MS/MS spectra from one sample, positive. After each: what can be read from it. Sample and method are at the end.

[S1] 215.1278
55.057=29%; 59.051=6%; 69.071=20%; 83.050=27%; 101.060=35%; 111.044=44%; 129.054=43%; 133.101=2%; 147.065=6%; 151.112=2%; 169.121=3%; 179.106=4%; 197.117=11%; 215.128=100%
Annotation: Ion formula C11H19O4+; adduct and structure open. Eluted at 0.4 min.

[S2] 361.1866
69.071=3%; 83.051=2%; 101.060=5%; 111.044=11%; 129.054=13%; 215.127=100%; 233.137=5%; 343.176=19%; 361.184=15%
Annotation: Fragments: 343.176 C17H27O7+, 215.127 C11H19O4+. Likely formula C17H28O8 ([M+H]+, ion C17H29O8+). Class: Carboxylic acids and derivatives. Eluted at 0.4 min.
Possible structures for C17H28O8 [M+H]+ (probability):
CC(C)(COC(=O)CCCCC(=O)O)COC(=O)CCCCC(=O)O: 0.46
6-[5-(5-carboxypentanoyloxy)pentoxy]-6-oxohexanoic acid, O=C(O)CCCCC(=O)OCCCCCOC(=O)CCCCC(=O)O: 0.10
6-[3-(5-carboxypentanoyloxy)pentoxy]-6-oxohexanoic acid, CCC(CCOC(=O)CCCCC(=O)O)OC(=O)CCCCC(=O)O: 0.09
6-[2-(5-carboxypentanoyloxy)pentoxy]-6-oxohexanoic acid, CCCC(COC(=O)CCCCC(=O)O)OC(=O)CCCCC(=O)O: 0.05
6-[4-(5-carboxypentanoyloxy)pentoxy]-6-oxohexanoic acid, CC(CCCOC(=O)CCCCC(=O)O)OC(=O)CCCCC(=O)O: 0.04
not listed: 0.26

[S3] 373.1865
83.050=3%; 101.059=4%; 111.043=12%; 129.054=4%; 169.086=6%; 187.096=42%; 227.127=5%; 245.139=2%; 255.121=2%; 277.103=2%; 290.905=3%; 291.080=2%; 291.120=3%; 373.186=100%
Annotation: Main product ions: 227.127 C12H19O4+, 187.096 C9H15O4+, 169.086 C9H13O3+, 129.054 C6H9O3+, 111.043 C6H7O2+, 101.059 C5H9O2+. Ion formula C18H29O8+; adduct and structure open. Eluted at 0.4 min.

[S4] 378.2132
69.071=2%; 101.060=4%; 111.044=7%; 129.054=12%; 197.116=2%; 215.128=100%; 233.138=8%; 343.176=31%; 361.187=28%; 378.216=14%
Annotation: Fragments: 361.187 C17H29O8+, 343.176 C17H27O7+, 215.128 C11H19O4+, 129.054 C6H9O3+. Likely formula C17H28O8 ([M+NH4]+, ion C17H32NO8+). Class: Carboxylic acids and derivatives. Eluted at 0.4 min.
Possible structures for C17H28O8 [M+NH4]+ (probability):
CC(C)(COC(=O)CCCCC(=O)O)COC(=O)CCCCC(=O)O: 0.48
6-[5-(5-carboxypentanoyloxy)pentoxy]-6-oxohexanoic acid, O=C(O)CCCCC(=O)OCCCCCOC(=O)CCCCC(=O)O: 0.11
6-[3-(5-carboxypentanoyloxy)pentoxy]-6-oxohexanoic acid, CCC(CCOC(=O)CCCCC(=O)O)OC(=O)CCCCC(=O)O: 0.06
6-[4-(5-carboxypentanoyloxy)pentoxy]-6-oxohexanoic acid, CC(CCCOC(=O)CCCCC(=O)O)OC(=O)CCCCC(=O)O: 0.05
6-[2-(5-carboxypentanoyloxy)pentoxy]-6-oxohexanoic acid, CCCC(COC(=O)CCCCC(=O)O)OC(=O)CCCCC(=O)O: 0.04
not listed: 0.26

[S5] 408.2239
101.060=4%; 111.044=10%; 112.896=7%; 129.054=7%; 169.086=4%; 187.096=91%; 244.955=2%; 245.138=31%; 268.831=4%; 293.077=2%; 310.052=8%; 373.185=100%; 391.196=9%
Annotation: Fragments: 373.185 C18H29O8+, 245.138 C12H21O5+, 187.096 C9H15O4+, 111.044 C6H7O2+. Likely formula C18H30O9 ([M+NH4]+, ion C18H34NO9+). Class: Carboxylic acids and derivatives. Eluted at 0.4 min.
Possible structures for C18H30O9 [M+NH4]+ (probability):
CC(COC(=O)CCCCC(=O)O)OCC(C)OC(=O)CCCCC(=O)O: 0.20
CC(COCC(C)OC(=O)CCCCC(=O)O)OC(=O)CCCCC(=O)O (in silico): 0.03
not listed: 0.77

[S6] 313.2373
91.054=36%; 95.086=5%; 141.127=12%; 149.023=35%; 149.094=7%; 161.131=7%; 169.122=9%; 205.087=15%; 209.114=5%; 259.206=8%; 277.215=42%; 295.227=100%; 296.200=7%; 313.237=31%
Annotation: Peaks explained: 295.227 C18H31O3+, 277.215 C18H29O2+, 259.206 C18H27O+, 169.122 C10H17O2+, 141.127 C9H17O+, 91.054 C7H7+. Likely formula C18H32O4 ([M+H]+, ion C18H33O4+). Eluted at 0.5 min.

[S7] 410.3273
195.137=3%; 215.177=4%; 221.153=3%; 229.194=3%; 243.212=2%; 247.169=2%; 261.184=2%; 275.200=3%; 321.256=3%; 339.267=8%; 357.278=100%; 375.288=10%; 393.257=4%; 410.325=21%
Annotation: ChenoDeoxyCholic acid, CC(CCC(=O)O)C1CCC2C3C(O)CC4CC(O)CCC4(C)C3CCC12C or a close isomer (C24H40O4, [M+NH4]+). Class: Steroids and steroid derivatives. Eluted at 0.7 min.
Possible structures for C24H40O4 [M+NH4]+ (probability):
Deoxycholic acid, CC(CCC(=O)O)C1CCC2C3CCC4CC(O)CCC4(C)C3CC(O)C12C: 0.30
ChenoDeoxyCholic acid, CC(CCC(=O)O)C1CCC2C3C(O)CC4CC(O)CCC4(C)C3CCC12C: 0.11
Hyodeoxycholic acid, CC(CCC(=O)O)C1CCC2C3CC(O)C4CC(O)CCC4(C)C3CCC12C: 0.09
11beta,12beta-Dihydroxy-5beta-cholan-24-oic Acid, CC(CCC(=O)O)C1CCC2C3CCC4CCCCC4(C)C3C(O)C(O)C12C: 0.05
CC(CCC(=O)O)C1CCC2C3CCC4CC(O)CCC4(C)C3C(O)CC12C: 0.05
not listed: 0.40

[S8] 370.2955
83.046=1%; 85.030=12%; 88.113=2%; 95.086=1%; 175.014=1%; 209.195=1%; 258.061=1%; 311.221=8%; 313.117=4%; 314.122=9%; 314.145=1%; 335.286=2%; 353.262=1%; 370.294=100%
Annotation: acylcarnitine; CAR 14:1; C21H39NO4; [M+H]+. Eluted at 0.8 min.

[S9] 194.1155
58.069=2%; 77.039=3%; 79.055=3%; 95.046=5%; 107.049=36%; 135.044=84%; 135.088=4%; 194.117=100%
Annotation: Ion formula C11H16NO2+; adduct and structure open. Eluted at 0.9 min.

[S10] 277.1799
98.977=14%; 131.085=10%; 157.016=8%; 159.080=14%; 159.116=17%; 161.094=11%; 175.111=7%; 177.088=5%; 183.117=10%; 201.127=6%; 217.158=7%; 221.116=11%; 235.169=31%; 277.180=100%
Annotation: Ion formula C17H25O3+; adduct and structure open. Eluted at 0.9 min.

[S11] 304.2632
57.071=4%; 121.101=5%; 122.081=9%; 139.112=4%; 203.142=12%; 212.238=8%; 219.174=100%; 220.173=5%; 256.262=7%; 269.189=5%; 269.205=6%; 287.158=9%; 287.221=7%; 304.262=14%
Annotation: Ion formula C20H34NO+; adduct and structure open. Eluted at 0.9 min.

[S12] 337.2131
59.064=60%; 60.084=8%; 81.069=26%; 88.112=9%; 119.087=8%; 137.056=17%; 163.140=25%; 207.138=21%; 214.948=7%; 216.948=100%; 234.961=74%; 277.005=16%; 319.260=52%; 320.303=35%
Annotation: Unknown. Eluted at 1.0 min.

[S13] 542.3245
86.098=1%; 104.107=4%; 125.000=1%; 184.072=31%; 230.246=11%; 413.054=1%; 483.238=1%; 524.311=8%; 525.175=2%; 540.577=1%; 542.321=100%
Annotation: Lipid: LPC 20:5 (C28H48NO7P, [M+H]+). Eluted at 1.0 min.

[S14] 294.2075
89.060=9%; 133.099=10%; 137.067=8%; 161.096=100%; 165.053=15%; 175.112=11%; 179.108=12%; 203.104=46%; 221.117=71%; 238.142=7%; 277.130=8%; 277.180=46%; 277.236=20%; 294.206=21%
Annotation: Ion formula C17H28NO3+; adduct and structure open. Eluted at 1.0 min.

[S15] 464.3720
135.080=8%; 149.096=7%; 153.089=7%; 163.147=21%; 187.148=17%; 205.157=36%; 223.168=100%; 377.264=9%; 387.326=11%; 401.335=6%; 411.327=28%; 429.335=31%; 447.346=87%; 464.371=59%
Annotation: Assigned ions: 447.346 C28H47O4+, 223.168 C14H23O2+. Best ion formula, uncertain: C28H50NO4+. Eluted at 1.6 min.

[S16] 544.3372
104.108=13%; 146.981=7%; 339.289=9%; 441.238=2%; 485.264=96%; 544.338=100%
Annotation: Ion formula C26H52NNaO7P+; adduct and structure open. Class: Glycerophospholipids. Another ion of the same compound would help confirm this. Eluted at 1.8 min.

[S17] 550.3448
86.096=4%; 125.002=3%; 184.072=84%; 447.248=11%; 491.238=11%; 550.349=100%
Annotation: Ion formula C27H53NO8P+; adduct and structure open. Class: Glycerophospholipids. Eluted at 1.8 min.
Possible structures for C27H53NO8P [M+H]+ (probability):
CCCCCCCCC=CCCCCCCCC(=O)OC(COC=O)COP(=O)(O)OCC[N+](C)(C)C: 0.07
CCCCCCCCC=CCCCCCCCC(=O)OCC(COP(=O)(O)OCC[N+](C)(C)C)OC=O: 0.06
not listed: 0.87

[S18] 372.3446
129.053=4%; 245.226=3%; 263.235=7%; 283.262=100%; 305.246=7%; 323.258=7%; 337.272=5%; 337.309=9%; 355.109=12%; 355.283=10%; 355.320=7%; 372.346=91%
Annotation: Peaks explained: 355.320 C22H43O3+, 337.309 C22H41O2+, 283.262 C18H35O2+. Ion formula C22H46NO3+; adduct and structure open. Eluted at 2.2 min.
Possible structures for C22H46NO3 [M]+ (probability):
2-hexadecanoyloxyethyl-(2-hydroxyethyl)-dimethylazanium, CCCCCCCCCCCCCCCC(=O)OCC[N+](C)(C)CCO: 0.30
not listed: 0.70

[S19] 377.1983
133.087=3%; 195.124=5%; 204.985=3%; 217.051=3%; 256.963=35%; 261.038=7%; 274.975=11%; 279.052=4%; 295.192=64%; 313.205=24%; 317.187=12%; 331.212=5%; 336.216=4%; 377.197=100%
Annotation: Unassigned. Eluted at 2.2 min.

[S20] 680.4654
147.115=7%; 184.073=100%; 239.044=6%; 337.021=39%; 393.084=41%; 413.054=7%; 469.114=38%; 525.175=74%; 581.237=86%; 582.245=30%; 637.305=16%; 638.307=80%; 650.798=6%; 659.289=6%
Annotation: Lipid: PC O-30:6 (C38H66NO7P, [M+H]+). Eluted at 2.7 min.

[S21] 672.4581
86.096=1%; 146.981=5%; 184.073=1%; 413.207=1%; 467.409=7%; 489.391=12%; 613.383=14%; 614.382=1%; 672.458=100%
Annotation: Likely formula C34H68NO8P ([M+Na]+, ion C34H68NNaO8P+). Class: Glycerophospholipids. Eluted at 4.6 min.

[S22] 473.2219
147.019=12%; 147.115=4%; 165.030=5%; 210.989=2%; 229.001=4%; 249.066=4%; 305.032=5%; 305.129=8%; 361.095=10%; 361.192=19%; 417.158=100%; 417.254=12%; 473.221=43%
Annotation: No confident match or formula. Eluted at 4.6 min.

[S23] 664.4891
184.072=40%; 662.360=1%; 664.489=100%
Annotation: Likely formula C35H70NO8P ([M+H]+, ion C35H71NO8P+). Class: Glycerophospholipids. Eluted at 5.0 min.

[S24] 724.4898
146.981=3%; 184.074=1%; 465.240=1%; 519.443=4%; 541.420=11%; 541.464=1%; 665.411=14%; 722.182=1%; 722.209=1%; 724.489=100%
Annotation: Likely formula C38H72NO8P ([M+Na]+, ion C38H72NNaO8P+). Class: Glycerophospholipids. Eluted at 5.0 min.

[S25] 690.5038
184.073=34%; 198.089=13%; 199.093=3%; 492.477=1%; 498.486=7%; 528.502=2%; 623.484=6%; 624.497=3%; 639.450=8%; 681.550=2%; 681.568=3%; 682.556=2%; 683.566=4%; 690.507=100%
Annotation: PC 29:1, C37H72NO8P, [M+H]+; phosphatidylcholine by its class-specific fragments. Eluted at 5.2 min.

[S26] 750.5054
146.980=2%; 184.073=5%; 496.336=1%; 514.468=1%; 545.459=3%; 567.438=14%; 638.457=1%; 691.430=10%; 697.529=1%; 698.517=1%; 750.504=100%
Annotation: Likely formula C40H74NO8P ([M+Na]+, ion C40H74NNaO8P+). Class: Glycerophospholipids. Eluted at 5.2 min.

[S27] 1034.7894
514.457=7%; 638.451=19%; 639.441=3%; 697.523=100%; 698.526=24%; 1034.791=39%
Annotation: No confident match or formula. Eluted at 5.2 min.

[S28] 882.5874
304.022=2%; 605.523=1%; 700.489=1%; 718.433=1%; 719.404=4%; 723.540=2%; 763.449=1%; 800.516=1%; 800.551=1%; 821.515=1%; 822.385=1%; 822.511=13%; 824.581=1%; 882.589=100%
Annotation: Unknown. Eluted at 5.3 min.

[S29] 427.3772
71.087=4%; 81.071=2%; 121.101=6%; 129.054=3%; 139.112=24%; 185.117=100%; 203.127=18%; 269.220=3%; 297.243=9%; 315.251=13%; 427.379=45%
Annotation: Peaks explained: 185.117 C10H17O3+, 139.112 C9H15O+, 121.101 C9H13+. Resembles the [M+H]+ spectrum of Bis(2-ethylhexyl) nonanedioate (CCCCC(CC)COC(=O)CCCCCCCC(=O)OCC(CC)CCCC, m/z 413.3625); the precursor differs by +CH2. (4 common, 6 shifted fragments) Ion C26H51O4+, neutral C26H50O4. Treat the relationship as a lead only. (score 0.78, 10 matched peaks). Eluted at 5.6 min.

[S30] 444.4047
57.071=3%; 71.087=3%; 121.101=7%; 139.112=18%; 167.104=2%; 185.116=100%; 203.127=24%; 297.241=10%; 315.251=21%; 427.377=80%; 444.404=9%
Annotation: Fragments: 427.377 C26H51O4+, 203.127 C10H19O4+, 185.116 C10H17O3+. Ion formula C26H54NO4+; adduct and structure open. Class: Fatty Acyls. Eluted at 5.6 min.

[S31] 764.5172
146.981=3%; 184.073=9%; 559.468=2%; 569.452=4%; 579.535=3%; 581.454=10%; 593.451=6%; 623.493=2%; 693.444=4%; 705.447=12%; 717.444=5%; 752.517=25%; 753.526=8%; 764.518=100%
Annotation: Assigned ions: 705.447 C38H67NaO8P+, 693.444 C37H67NaO8P+, 146.981 C2H5NaO4P+. Ion formula C41H76NNaO8P+; adduct and structure open. Class: Glycerophospholipids. Eluted at 5.7 min.

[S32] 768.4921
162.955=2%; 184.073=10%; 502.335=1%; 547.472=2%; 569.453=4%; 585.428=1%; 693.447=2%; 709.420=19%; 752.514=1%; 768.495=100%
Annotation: Not annotated. Eluted at 5.7 min.

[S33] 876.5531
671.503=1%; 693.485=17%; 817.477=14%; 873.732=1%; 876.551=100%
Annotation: Likely formula C50H80NO8P ([M+Na]+, ion C50H80NNaO8P+). Class: Glycerophospholipids. Eluted at 5.8 min.

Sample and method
Organism or sample type: Homo sapiens
Preparation in this study: Serum lipid extraction.
Run details: method: LC-QTOF positive mode; clinical group: benign multiple sclerosis; material: serum
Title: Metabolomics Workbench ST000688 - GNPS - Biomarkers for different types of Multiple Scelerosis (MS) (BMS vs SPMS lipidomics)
